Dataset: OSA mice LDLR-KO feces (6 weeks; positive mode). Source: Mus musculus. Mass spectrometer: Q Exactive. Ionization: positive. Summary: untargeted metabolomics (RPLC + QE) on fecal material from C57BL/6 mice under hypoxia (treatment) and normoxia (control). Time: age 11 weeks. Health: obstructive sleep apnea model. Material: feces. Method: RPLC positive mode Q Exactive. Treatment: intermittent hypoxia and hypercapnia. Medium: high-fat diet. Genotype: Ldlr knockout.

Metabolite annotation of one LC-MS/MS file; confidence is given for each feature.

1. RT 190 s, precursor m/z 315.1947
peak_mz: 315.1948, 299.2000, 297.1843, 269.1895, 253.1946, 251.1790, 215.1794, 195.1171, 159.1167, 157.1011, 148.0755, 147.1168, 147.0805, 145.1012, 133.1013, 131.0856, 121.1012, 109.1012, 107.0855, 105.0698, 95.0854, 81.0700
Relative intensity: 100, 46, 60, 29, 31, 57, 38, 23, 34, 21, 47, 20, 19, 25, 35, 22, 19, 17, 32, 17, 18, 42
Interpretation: Ion formula C20H27O3+; adduct and structure open. Confidence 1.00.

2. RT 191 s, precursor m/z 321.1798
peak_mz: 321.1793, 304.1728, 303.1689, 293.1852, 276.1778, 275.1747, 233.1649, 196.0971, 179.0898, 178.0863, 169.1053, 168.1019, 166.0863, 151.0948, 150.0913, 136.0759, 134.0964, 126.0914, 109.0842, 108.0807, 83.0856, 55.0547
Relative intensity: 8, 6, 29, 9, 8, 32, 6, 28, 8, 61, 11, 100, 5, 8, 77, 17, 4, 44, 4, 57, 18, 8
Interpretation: Fragment formulas: 168.1019 C9H14NO2+, 150.0913 C9H12NO+. Ion C17H25N2O4+, likely [M+H]+ of C17H24N2O4; structure open. Confidence 0.92.

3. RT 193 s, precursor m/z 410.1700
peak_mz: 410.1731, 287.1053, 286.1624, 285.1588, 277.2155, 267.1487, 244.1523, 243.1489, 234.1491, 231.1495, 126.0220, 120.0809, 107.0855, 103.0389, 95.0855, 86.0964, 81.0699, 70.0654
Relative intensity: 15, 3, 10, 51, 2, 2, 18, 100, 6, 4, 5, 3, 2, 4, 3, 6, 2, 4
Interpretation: Unknown.

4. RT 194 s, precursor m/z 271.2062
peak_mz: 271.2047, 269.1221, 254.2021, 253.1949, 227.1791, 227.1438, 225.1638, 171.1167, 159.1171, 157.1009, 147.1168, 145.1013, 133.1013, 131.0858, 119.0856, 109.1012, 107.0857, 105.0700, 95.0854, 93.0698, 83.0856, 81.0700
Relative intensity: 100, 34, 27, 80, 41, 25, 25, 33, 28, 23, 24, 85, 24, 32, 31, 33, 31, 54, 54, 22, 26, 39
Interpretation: Fragments: 253.1949 C19H25+, 145.1013 C11H13+. Ion formula C19H27O+; adduct and structure open. Confidence 1.00.

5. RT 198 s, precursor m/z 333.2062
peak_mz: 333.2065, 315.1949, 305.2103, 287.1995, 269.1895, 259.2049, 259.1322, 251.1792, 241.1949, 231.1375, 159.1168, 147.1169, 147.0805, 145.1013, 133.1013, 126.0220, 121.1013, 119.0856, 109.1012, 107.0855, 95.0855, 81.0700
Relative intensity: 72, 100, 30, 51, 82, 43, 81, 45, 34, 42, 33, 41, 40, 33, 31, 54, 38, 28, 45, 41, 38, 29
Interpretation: Peaks explained: 315.1949 C20H27O3+, 287.1995 C19H27O2+, 269.1895 C19H25O+, 259.1322 C16H19O3+, 251.1792 C19H23+, 109.1012 C8H13+. Ion formula C20H29O4+; adduct and structure open. Confidence 1.00.
